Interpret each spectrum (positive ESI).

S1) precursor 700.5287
1) 700.528   1.00 C39H75NO7P+ (precursor)
2) 682.512   0.03
3) 613.520   0.02
4) 583.510   0.03
5) 559.509   0.16 C37H67O3+
6) 460.281   0.03 C23H43NO6P+
7) 436.282   0.01
8) 390.277   0.04 C20H41NO4P+
9) 388.262   0.09 C20H39NO4P+
10) 364.262   0.20 C18H39NO4P+
11) 337.274   0.43 C21H37O3+
12) 313.275   0.17 C19H37O3+
13) 311.258   0.06 C19H35O3+
14) 279.269   0.02 C19H35O+
15) 266.285   0.02
ID: The ion is C39H75NO7P+. Class: Glycerophospholipids. RT = 402 s

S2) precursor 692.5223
1) 692.525   0.19 C37H75NO8P+ (precursor)
2) 609.524   1.00 C34H74O6P+
3) 577.520   0.05
4) 551.503   0.41 C35H67O4+
5) 305.286   0.02
6) 279.269   0.05 C19H35O+
ID: Lipid: PE 32:0 (C37H74NO8P, [M+H]+). Only the total of carbons and double bonds is known. RT = 405 s

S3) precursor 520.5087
1) 520.509   1.00 C34H66NO2+ (precursor)
2) 502.496   0.08 C34H64NO+
3) 490.500   0.03
4) 282.278   0.12 C18H36NO+
5) 264.268   0.93 C18H34N+
6) 252.268   0.08 C17H34N+
ID: The ion is C34H66NO2+. Class: Sphingolipids. RT = 406 s

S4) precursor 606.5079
1) 606.511   0.05 C35H69NNaO5+ (precursor)
2) 589.485   0.08
3) 571.479   0.05
4) 520.507   0.85 C32H67NNaO2+
5) 502.501   0.07 C34H64NO+
6) 490.496   0.04
7) 337.272   0.03
8) 335.258   0.02
9) 311.257   0.03
10) 282.280   0.10 C18H36NO+
11) 264.269   1.00 C18H34N+
12) 256.263   0.02
13) 252.269   0.08 C17H34N+
ID: The ion is C35H69NNaO5+. Another ion of the same compound would help confirm this. RT = 407 s

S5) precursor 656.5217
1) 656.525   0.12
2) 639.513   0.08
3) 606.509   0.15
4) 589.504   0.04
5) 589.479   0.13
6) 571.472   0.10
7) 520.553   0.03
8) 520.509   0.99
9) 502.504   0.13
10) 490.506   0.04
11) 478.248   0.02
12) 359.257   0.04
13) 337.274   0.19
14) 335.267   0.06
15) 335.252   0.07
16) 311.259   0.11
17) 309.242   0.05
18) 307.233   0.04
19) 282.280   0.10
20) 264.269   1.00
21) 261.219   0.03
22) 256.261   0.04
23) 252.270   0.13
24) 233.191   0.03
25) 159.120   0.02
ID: Unknown. RT = 407 s

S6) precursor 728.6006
1) 710.596   0.52 C42H80NO7+
2) 710.544   0.09
3) 656.525   0.17
4) 639.510   0.11 C37H69NO7+•
5) 606.552   0.06
6) 606.505   0.07
7) 589.478   0.11
8) 587.531   0.63
9) 586.522   0.13
10) 571.475   0.13
11) 548.539   0.28 C36H70NO2+
12) 520.509   1.00 C34H66NO2+
13) 502.498   0.16 C34H64NO+
14) 461.287   0.06
15) 392.284   0.21
16) 391.280   0.34
17) 390.274   0.26
18) 389.263   0.14
19) 341.298   0.11
20) 340.294   0.14
21) 339.282   0.51
22) 338.276   0.72
23) 337.274   0.60 C21H37O3+
24) 335.257   0.10 C21H35O3+
25) 311.257   0.11 C19H35O3+
26) 282.278   0.09
27) 264.268   0.89 C18H34N+
28) 252.268   0.08 C17H34N+
ID: hexosylceramide; HexCer 18:1;O2/18:0; C42H81NO8; [M+H]+. Double-bond positions are not determined. RT = 407 s

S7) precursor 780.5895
1) 780.588   1.00 C45H83NO7P+ (precursor)
2) 778.120   0.01
3) 751.548   0.15 C43H78NO7P+•
4) 733.533   0.01
5) 639.534   0.11
6) 610.524   0.04
7) 526.328   0.01
8) 391.281   0.03
9) 390.279   0.04
10) 388.294   0.06
11) 387.290   0.04 C25H39O3+
12) 365.266   0.01
13) 364.263   0.01
14) 362.278   0.07
15) 361.275   0.06 C23H37O3+
16) 293.304   0.01
17) 292.302   0.01
18) 184.073   0.19 C5H15NO4P+
ID: The ion is C45H83NO7P+. Class: Glycerophospholipids. RT = 407 s

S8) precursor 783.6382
1) 780.590   1.00
2) 751.548   0.05
3) 724.495   0.08
4) 639.533   0.15
5) 600.505   0.05
6) 185.076   0.05
7) 184.073   0.52 C5H15NO4P+
ID: Level 3: SM 40:3;O2 | C45H87N2O6P | [M+H]+. Only the total of carbons and double bonds is known. RT = 407 s

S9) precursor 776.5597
1) 776.562   1.00 C45H79NO7P+ (precursor)
2) 774.106   0.01
3) 758.549   0.01 C45H77NO6P+
4) 745.561   0.15
5) 718.572   0.01
6) 651.537   0.01
7) 635.541   0.12 C43H71O3+
8) 604.539   0.34
9) 603.531   0.03
10) 510.297   0.02 C27H45NO6P+
11) 416.292   0.03 C22H43NO4P+
12) 390.277   0.15 C20H41NO4P+
13) 387.290   0.34 C25H39O3+
14) 361.274   0.04 C23H37O3+
15) 292.301   0.01
16) 184.073   0.03 C5H15NO4P+
ID: The ion is C45H79NO7P+. RT = 412 s

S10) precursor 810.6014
1) 810.599   1.00 C46H85NO8P+ (precursor)
2) 808.583   0.02
3) 808.040   0.09
4) 749.507   0.01
5) 651.533   0.01
6) 627.534   0.01
7) 526.329   0.01
8) 524.371   0.03 C26H55NO7P+
9) 506.360   0.01
10) 185.069   0.01
11) 184.966   0.01
12) 184.857   0.02
13) 184.072   0.39 C9H12O4+•
14) 166.062   0.01
15) 125.000   0.01
16) 86.097   0.01
ID: Level 3: PC 38:4 | C46H84NO8P | [M+H]+. RT = 413 s

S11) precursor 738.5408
1) 738.545   1.00 C42H77NO7P+ (precursor)
2) 720.535   0.02 C42H75NO6P+
3) 632.531   0.03
4) 615.501   0.03
5) 603.535   0.10 C39H71O4+
6) 597.523   0.14 C40H69O3+
7) 579.534   0.01
8) 484.282   0.03 C25H43NO6P+
9) 452.314   0.01
10) 378.277   0.23
11) 361.275   0.38 C23H37O3+
12) 337.275   0.02 C21H37O3+
13) 335.258   0.02 C21H35O3+
14) 293.285   0.01
15) 280.301   0.02 C19H38N+
16) 269.228   0.01
17) 203.180   0.02 C15H23+
ID: Likely formula C42H76NO7P ([M+H]+, ion C42H77NO7P+). Class: Glycerophospholipids. RT = 415 s

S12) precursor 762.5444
1) 760.186   0.02
2) 744.556   0.19
3) 621.526   0.07 C42H69O3+
4) 603.536   1.00 C39H71O4+
5) 385.275   0.32 C25H37O3+
6) 378.278   0.14
7) 186.078   0.03
8) 185.076   0.09
9) 184.073   0.40 C5H15NO4P+
ID: The ion is C44H77NO7P+. Class: Glycerophospholipids. RT = 415 s

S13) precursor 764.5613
1) 764.562   1.00 C44H79NO7P+ (precursor)
2) 746.550   0.01
3) 656.534   0.02
4) 623.540   0.11 C42H71O3+
5) 582.512   0.03
6) 547.473   0.08 C35H63O4+
7) 546.527   0.01
8) 510.298   0.03 C27H45NO6P+
9) 404.290   0.01
10) 387.290   0.40 C25H39O3+
11) 378.278   0.17
12) 361.276   0.01
13) 337.274   0.02 C21H37O3+
14) 311.258   0.02 C19H35O3+
15) 293.286   0.01
16) 285.244   0.02 C17H33O3+
17) 280.301   0.01
ID: The ion is C44H79NO7P+. Class: Glycerophospholipids. RT = 420 s

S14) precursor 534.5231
1) 534.525   1.00 C35H68NO2+ (precursor)
2) 516.513   0.08 C35H66NO+
3) 504.513   0.02 C34H66NO+
4) 429.374   0.11
5) 282.280   0.08 C18H36NO+
6) 270.279   0.01
7) 264.269   0.60 C18H34N+
8) 252.269   0.05 C17H34N+
9) 165.092   0.01
ID: The ion is C35H68NO2+. RT = 424 s

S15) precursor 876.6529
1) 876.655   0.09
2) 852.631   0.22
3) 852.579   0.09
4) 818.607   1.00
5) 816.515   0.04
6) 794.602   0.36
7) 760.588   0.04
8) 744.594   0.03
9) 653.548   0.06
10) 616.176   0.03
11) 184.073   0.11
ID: Unknown. RT = 426 s

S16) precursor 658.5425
1) 658.538   1.00 C41H72NO5+ (precursor)
2) 641.515   0.49 C41H69O5+
3) 623.500   0.21
4) 387.289   0.34 C25H39O3+
5) 369.271   0.02
6) 361.281   0.06
7) 337.273   0.22 C21H37O3+
8) 335.258   0.02 C21H35O3+
9) 313.252   0.12 C22H33O+
10) 311.258   0.45 C19H35O3+
11) 295.236   0.02
12) 287.249   0.02
13) 269.232   0.02
14) 263.239   0.02
15) 215.182   0.07
16) 213.165   0.02 C16H21+
17) 203.183   0.04
18) 201.166   0.05
19) 189.166   0.02
20) 185.137   0.04
21) 175.154   0.03
22) 171.116   0.02
23) 163.151   0.04
24) 161.134   0.04
25) 159.115   0.06
26) 149.130   0.03
27) 145.103   0.02
28) 135.115   0.05
ID: DG 38:6, C41H68O5, [M+NH4]+; diacylglycerol by its class-specific fragments. Sum composition; the individual chains are not resolved. RT = 427 s

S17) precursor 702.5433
1) 702.542   1.00 C39H77NO7P+ (precursor)
2) 700.325   0.01
3) 684.531   0.03 C39H75NO6P+
4) 682.538   0.02
5) 561.524   0.20 C37H69O3+
6) 462.298   0.02
7) 436.282   0.03 C21H43NO6P+
8) 392.292   0.02
9) 390.277   0.28 C20H41NO4P+
10) 364.261   0.15 C18H39NO4P+
11) 339.290   0.31 C21H39O3+
12) 313.274   0.47 C19H37O3+
13) 311.259   0.03 C19H35O3+
14) 305.284   0.01
15) 292.300   0.02
16) 279.268   0.01
17) 266.284   0.01
ID: The ion is C39H77NO7P+. Class: Glycerophospholipids. RT = 427 s

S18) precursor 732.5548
1) 702.540   0.87
2) 684.528   0.02
3) 591.533   1.00 C38H71O4+
4) 561.524   0.18 C37H69O3+
5) 390.277   0.27 C20H41NO4P+
6) 364.262   0.14 C18H39NO4P+
7) 339.289   0.50 C21H39O3+
8) 313.275   0.68 C19H37O3+
9) 311.260   0.05 C19H35O3+
10) 292.298   0.05
11) 266.285   0.03
12) 257.247   0.03
13) 184.073   0.43 C5H15NO4P+
ID: The ion is C40H79NO8P+. Class: Glycerophospholipids. RT = 428 s

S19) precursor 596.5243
1) 596.524   0.53 C36H70NO5+ (precursor)
2) 587.546   0.67
3) 587.501   0.09
4) 587.443   0.03
5) 561.486   1.00 C36H65O4+
6) 339.283   0.08
7) 337.304   0.05
8) 337.274   0.45 C21H37O3+
9) 325.269   0.27
10) 311.265   0.04
11) 311.251   0.13
12) 307.305   0.02
13) 305.285   0.07 C21H37O+
14) 299.257   0.63 C18H35O3+
15) 297.245   0.16 C21H31N+•
16) 297.234   0.11
17) 263.230   0.04
18) 175.146   0.03
19) 69.073   0.05
20) 57.077   0.07
ID: Head-group and chain ions give diacylglycerol: DG 15:0_18:2, C36H66O5, [M+NH4]+. Double-bond positions are not determined. RT = 434 s

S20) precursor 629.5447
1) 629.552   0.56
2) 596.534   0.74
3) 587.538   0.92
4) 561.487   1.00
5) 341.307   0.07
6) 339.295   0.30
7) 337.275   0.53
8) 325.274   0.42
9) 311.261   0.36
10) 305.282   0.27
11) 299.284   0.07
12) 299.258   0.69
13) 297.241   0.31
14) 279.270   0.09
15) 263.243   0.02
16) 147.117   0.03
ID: No confident match or formula. RT = 434 s

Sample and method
Species: Rattus norvegicus
Preparation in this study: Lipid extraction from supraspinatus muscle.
Sample: material: supraspinatus muscle; time: 30 days after surgery; health: rotator cuff tear; setting: right shoulder
Title: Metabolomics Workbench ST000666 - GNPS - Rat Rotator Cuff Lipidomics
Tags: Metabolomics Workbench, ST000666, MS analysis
